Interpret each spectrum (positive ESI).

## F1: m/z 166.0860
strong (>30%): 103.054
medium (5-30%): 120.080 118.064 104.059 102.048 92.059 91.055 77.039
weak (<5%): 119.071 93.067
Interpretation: Formula C9H11NO2, ion [M+H]+. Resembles Phenylalanine (NC(Cc1ccccc1)C(=O)O) but not peak for peak; possibly an isomer. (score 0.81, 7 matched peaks). RT = 0.5 min.
Peaks: m/z 120.080 C8H10N+ (loss of CH2O2) | m/z 118.064 C8H8N+ (loss of CH4O2) | m/z 103.054 C8H7+ (loss of CH5NO2) | m/z 91.055 C7H7+ (loss of C2H5NO2) | m/z 77.039 C6H5+ (loss of C3H7NO2)

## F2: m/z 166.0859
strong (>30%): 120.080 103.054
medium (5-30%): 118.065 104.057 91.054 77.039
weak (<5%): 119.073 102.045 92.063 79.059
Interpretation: Phenylalanine, C9H11NO2, [M+H]+, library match (level 2). SMILES NC(Cc1ccccc1)C(=O)O. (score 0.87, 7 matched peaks). RT = 0.5 min.
Peaks: m/z 120.080 C8H10N+ phenylalanine immonium | m/z 118.065 C8H8N+ (loss of CH4O2) | m/z 103.054 C8H7+ (loss of CH5NO2) | m/z 91.054 C7H7+ benzyl/tropylium | m/z 77.039 C6H5+ phenyl

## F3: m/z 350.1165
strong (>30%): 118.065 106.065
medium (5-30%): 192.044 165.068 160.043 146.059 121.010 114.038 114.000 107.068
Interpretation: Formula C16H19N3O4S, ion [M+H]+. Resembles Ampicillin (CC1(C)SC2C(N=C(O)C(N)c3ccccc3)C(=O)N2C1C(=O)O) but not peak for peak; possibly an isomer. RT = 3.0 min.
Peaks: m/z 165.068 C5H13N2O2S+ (loss of C11H7NO2) | m/z 160.043 C6H10NO2S+ (loss of C10H10N2O2) | m/z 146.059 C9H8NO+ | m/z 121.010 C7H5S+ | m/z 118.065 C8H8N+ | m/z 114.038 C5H8NS+ | m/z 114.000 C4H4NOS+ | m/z 106.065 C7H8N+

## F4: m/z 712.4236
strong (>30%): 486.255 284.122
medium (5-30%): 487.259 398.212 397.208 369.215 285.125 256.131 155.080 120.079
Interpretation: Ion C33H58N7O10+, likely [M+H]+ of C33H57N7O10; structure open. Estimated probability 0.91. RT = 3.6 min.
Peaks: m/z 155.080 C7H11N2O2+ | m/z 120.079 C8H10N+

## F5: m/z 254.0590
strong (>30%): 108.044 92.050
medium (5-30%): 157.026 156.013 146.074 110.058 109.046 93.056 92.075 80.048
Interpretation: Ion C10H12N3O3S+, likely [M+H]+ of C10H11N3O3S; structure open. Estimated probability 0.98. RT = 3.7 min.
Peaks: m/z 108.044 C6H6NO+ (loss of C4H6N2O2S) | m/z 92.050 C6H6N+ (loss of C4H6N2O3S) | m/z 80.048 C5H6N+ (loss of C5H6N2O3S)

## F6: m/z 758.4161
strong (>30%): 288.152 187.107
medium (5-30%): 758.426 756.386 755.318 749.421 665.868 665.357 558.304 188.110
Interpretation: Formula C41H50F3N9O2 ([M+H]+), rings plus double bonds: 20. No structure assigned. RT = 3.7 min

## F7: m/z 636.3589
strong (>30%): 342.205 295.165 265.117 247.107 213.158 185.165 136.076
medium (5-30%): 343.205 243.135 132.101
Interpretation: Ion C31H50N5O9+, likely [M+H]+ of C31H49N5O9; structure open. Estimated probability 0.98. RT = 3.8 min.
Peaks: m/z 342.205 C21H28NO3+ | m/z 295.165 C15H23N2O4+ | m/z 265.117 C13H17N2O4+ | m/z 247.107 C13H15N2O3+ | m/z 243.135 C11H19N2O4+ | m/z 213.158 C11H21N2O2+ | m/z 185.165 C10H21N2O+ | m/z 136.076 C8H10NO+ | m/z 132.101 C6H14NO2+

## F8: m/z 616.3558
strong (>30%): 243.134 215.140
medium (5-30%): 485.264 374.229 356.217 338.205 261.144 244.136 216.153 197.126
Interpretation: Ion C28H50N5O10+, likely [M+H]+ of C28H49N5O10; structure open. Estimated probability 0.95. RT = 4.0 min.
Peaks: m/z 485.264 C27H37N2O6+ (loss of CH13N3O4) | m/z 356.217 C17H30N3O5+ | m/z 261.144 C11H21N2O5+ | m/z 243.134 C11H19N2O4+ | m/z 215.140 C10H19N2O3+

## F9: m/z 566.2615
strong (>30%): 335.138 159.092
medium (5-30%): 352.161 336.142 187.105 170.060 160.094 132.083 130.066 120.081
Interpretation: Ion C29H36N5O7+, likely [M+H]+ of C29H35N5O7; structure open. Estimated probability 0.94. RT = 4.2 min.
Peaks: m/z 352.161 C15H22N5O5+ | m/z 335.138 C20H19N2O3+ | m/z 170.060 C11H8NO+ | m/z 159.092 C10H11N2+ | m/z 130.066 C9H8N+ | m/z 120.081 C8H10N+
Ranked candidates for C29H35N5O7 [M+H]+: 13% CC(C)C(NC(=O)C(N)CC(=O)O)C(=O)NC(Cc1c[nH]c2ccccc12)C(=O)NC(Cc1ccccc1)C(=O)O (in silico) | 5% CC(C)C(N)C(=O)NC(CC(=O)O)C(=O)NC(Cc1c[nH]c2ccccc12)C(=O)NC(Cc1ccccc1)C(=O)O (in silico) | 82% not listed

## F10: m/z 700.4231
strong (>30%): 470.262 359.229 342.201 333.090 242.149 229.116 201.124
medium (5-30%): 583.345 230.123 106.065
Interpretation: Ion formula C32H58N7O10+; adduct and structure open. Class: Carboxylic acids and derivatives. Estimated probability 0.96. RT = 4.4 min.
Peaks: m/z 470.262 C21H36N5O7+ | m/z 242.149 C11H20N3O3+ | m/z 230.123 C8H16N5O3+ | m/z 201.124 C9H17N2O3+ | m/z 106.065 C7H8N+

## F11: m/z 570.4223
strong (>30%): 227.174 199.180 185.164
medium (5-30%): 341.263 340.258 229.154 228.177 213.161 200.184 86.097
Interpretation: Ion C29H56N5O6+, likely [M+H]+ of C29H55N5O6; structure open. Estimated probability 0.95. RT = 4.5 min.
Peaks: m/z 340.258 C18H34N3O3+ | m/z 229.154 C11H21N2O3+ | m/z 227.174 C12H23N2O2+ | m/z 213.161 C11H21N2O2+ | m/z 199.180 C11H23N2O+ | m/z 185.164 C10H21N2O+ | m/z 86.097 C5H12N+

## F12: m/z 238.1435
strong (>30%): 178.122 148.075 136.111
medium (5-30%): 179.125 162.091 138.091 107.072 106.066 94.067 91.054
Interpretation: Ion C13H20NO3+, likely [M+H]+ of C13H19NO3; structure open. Estimated probability 0.92. RT = 5.0 min.
Peaks: m/z 178.122 C11H16NO+ (loss of C2H4O2) | m/z 162.091 C10H12NO+ (loss of C3H8O2) | m/z 148.075 C9H10NO+ (loss of C4H10O2) | m/z 138.091 C8H12NO+ (loss of C5H8O2) | m/z 136.111 C9H14N+ (loss of C4H6O3) | m/z 106.066 C7H8N+ (loss of C6H12O3) | m/z 91.054 C7H7+ (loss of C6H13NO3)

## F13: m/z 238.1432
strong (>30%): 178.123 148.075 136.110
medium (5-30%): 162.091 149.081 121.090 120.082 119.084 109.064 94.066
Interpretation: Ion C13H20NO3+, likely [M+H]+ of C13H19NO3; structure open. Estimated probability 0.93. RT = 5.1 min.
Peaks: m/z 178.123 C11H16NO+ (loss of C2H4O2) | m/z 162.091 C10H12NO+ (loss of C3H8O2) | m/z 148.075 C9H10NO+ (loss of C4H10O2) | m/z 136.110 C9H14N+ (loss of C4H6O3) | m/z 120.082 C8H10N+ (loss of C5H10O3) | m/z 119.084 C9H11+ (loss of C4H9NO3) | m/z 109.064 C7H9O+ (loss of C6H11NO2)

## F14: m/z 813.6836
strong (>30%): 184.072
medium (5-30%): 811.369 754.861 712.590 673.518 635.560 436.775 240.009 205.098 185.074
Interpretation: sphingomyelin; SM 42:2;O2; C47H93N2O6P; [M+H]+. RT = 5.6 min

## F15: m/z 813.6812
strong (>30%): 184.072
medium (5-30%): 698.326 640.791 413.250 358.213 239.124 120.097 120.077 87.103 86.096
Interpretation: Fragments are those of a sphingomyelin. Mass fits SM 42:2;O2, C47H93N2O6P, as [M+H]+. RT = 5.7 min.
Peaks: m/z 86.096 C5H12N+

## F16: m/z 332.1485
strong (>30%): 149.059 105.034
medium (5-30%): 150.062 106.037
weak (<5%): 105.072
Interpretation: Best structure, with high confidence: Diethylene glycol dibenzoate, O=C(OCCOCCOC(=O)c1ccccc1)c1ccccc1 (C18H18O5, [M+NH4]+). Class: Benzene and substituted derivatives. Estimated probability 0.95. RT = 6.2 min.
Peaks: m/z 149.059 C9H9O2+ (loss of C9H13NO3) | m/z 105.034 C7H5O+ benzoyl
Ranked candidates for C18H18O5 [M+NH4]+: 95% Diethylene glycol dibenzoate, O=C(OCCOCCOC(=O)c1ccccc1)c1ccccc1 | 5% not listed

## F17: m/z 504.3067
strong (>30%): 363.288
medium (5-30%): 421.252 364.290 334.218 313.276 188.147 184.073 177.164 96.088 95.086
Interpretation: Ion formula C25H47NO7P+; adduct and structure open. Estimated probability 0.97. RT = 6.6 min.
Peaks: m/z 421.252 C24H38O4P+ (loss of CH9NO3) | m/z 363.288 C23H39O3+ (loss of C2H8NO4P) | m/z 177.164 C13H21+ | m/z 95.086 C7H11+

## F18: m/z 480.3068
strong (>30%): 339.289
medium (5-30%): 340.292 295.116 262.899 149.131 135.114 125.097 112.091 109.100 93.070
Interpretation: Level 3: LPE 18:1 | C23H46NO7P | [M+H]+. RT = 6.6 min.
Peaks: m/z 339.289 C21H39O3+ (loss of C2H8NO4P) | m/z 149.131 C11H17+ | m/z 125.097 C8H13O+ | m/z 109.100 C8H13+ | m/z 93.070 C7H9+

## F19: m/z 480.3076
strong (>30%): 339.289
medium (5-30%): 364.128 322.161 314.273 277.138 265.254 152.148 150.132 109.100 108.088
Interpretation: lysophosphatidylethanolamine; LPE 18:1; C23H46NO7P; [M+H]+. Double-bond position and branching are not determined. RT = 6.7 min.
Peaks: m/z 339.289 C21H39O3+ (loss of C2H8NO4P) | m/z 265.254 C18H33O+ | m/z 109.100 C8H13+

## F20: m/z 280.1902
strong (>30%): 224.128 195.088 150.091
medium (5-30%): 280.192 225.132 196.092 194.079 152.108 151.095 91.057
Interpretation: Ion C16H26NO3+, likely [M+H]+ of C16H25NO3; structure open. Estimated probability 0.92. RT = 6.7 min.
Peaks: m/z 280.192 C16H26NO3+ (precursor) | m/z 224.128 C12H18NO3+ (loss of C4H8) | m/z 194.079 C10H12NO3+ (loss of C6H14) | m/z 150.091 C9H12NO+ (loss of C7H14O2)

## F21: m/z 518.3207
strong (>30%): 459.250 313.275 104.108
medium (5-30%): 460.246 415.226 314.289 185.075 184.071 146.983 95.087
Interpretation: Lipid LPC 16:0 (C24H50NO7P, [M+Na]+); chains and positions are not fixed. Estimated probability 0.91. RT = 6.7 min.
Peaks: m/z 460.246 C20H40NNaO7P+ (loss of C4H10) | m/z 459.250 C21H41NaO7P+ (loss of C3H9N) | m/z 104.108 C5H14NO+ | m/z 95.087 C7H11+

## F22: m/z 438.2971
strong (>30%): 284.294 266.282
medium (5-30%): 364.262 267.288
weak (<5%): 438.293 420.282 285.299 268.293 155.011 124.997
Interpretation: Tentative: LPE O-16:1 (C21H44NO6P, [M+H]+). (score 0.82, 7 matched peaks). RT = 6.9 min.
Peaks: m/z 438.293 C21H45NO6P+ (precursor) | m/z 420.282 C21H43NO5P+ (loss of H2O) | m/z 364.262 C18H39NO4P+ (loss of C3H6O2) | m/z 284.294 C18H38NO+ (loss of C3H7O5P) | m/z 266.282 C18H36N+ (loss of C3H9O6P)

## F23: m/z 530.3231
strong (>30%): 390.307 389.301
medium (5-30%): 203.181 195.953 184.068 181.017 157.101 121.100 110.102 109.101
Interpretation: Ion formula C27H49NO7P+; adduct and structure open. Estimated probability 0.99. RT = 6.9 min.
Peaks: m/z 389.301 C25H41O3+ (loss of C2H8NO4P) | m/z 203.181 C15H23+ | m/z 157.101 C12H13+ | m/z 121.100 C9H13+ | m/z 109.101 C8H13+

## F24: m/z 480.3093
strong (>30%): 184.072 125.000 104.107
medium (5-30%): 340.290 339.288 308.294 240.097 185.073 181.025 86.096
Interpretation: Ion formula C23H47NO7P+; adduct and structure open. Estimated probability 1.00. RT = 6.9 min.
Peaks: m/z 339.288 C21H39O3+ (loss of C2H8NO4P) | m/z 308.294 C20H38NO+ (loss of C3H9O6P) | m/z 240.097 C8H19NO5P+ | m/z 181.025 C5H10O5P+ | m/z 125.000 C2H6O4P+ | m/z 104.107 C5H14NO+ | m/z 86.096 C5H12N+

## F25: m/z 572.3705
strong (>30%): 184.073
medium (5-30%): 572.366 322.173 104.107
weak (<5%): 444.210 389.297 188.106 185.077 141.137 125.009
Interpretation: Lipid: LPC 22:4 (C30H54NO7P, [M+H]+). The chain is known only by its carbons and double bonds. RT = 7.0 min.
Peaks: m/z 572.366 C30H55NO7P+ (precursor) | m/z 444.210 C21H35NO7P+ (loss of C9H20) | m/z 188.106 C12H14NO+ | m/z 104.107 C5H14NO+

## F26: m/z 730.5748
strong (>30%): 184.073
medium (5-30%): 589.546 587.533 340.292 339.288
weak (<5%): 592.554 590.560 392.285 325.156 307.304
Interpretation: Ion formula C41H81NO7P+; adduct and structure open. Estimated probability 0.91. RT = 7.0 min.
Peaks: m/z 590.560 C35H77NO3P+ (loss of C6H4O4) | m/z 339.288 C21H39O3+

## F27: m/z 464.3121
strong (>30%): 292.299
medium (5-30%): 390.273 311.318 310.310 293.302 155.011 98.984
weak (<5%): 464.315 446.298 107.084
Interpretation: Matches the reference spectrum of LPE O-18:2: C23H46NO6P, ion [M+H]+. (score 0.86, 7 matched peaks). RT = 7.0 min.
Peaks: m/z 464.315 C23H47NO6P+ (precursor) | m/z 446.298 C23H45NO5P+ (loss of H2O) | m/z 390.273 C20H41NO4P+ (loss of C3H6O2) | m/z 310.310 C20H40NO+ (loss of C3H7O5P) | m/z 292.299 C20H38N+ (loss of C3H9O6P) | m/z 155.011 C3H8O5P+

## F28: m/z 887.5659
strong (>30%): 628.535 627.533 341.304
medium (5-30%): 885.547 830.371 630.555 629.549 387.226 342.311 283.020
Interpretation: Ion C47H84O13P+, likely [M+H]+ of C47H83O13P; structure open. Estimated probability 0.94. RT = 7.2 min.
Peaks: m/z 629.549 C41H73O4+ | m/z 627.533 C41H71O4+ | m/z 387.226 C20H36O5P+ | m/z 341.304 C21H41O3+ | m/z 283.020 C8H12O9P+

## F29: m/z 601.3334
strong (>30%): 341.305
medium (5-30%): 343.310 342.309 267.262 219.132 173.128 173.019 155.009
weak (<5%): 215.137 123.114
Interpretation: Lipid LPI 18:0 (C27H53O12P, [M+H]+); chains and positions are not fixed. Estimated probability 0.90. RT = 7.3 min.
Peaks: m/z 341.305 C21H41O3+ | m/z 173.019 C3H10O6P+ | m/z 155.009 C3H8O5P+

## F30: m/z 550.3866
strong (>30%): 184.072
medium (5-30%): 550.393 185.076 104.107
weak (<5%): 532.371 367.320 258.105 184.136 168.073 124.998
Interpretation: Fragments are those of a lysophosphatidylcholine. Mass fits LPC 20:1, C28H56NO7P, as [M+H]+. RT = 7.5 min.
Peaks: m/z 104.107 C5H14NO+

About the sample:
Species: Homo sapiens
Mass spectrometer: maXis
Preparation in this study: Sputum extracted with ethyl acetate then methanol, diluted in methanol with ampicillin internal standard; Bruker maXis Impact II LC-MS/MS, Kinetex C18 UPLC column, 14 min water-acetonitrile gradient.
Run details: extract: ethyl acetate and methanol; method: Bruker maXis Impact II, C18 reversed-phase LC-MS/MS; clinical group: cystic fibrosis; material: sputum
Project: Longitudinal CF Sputum Samples
Repository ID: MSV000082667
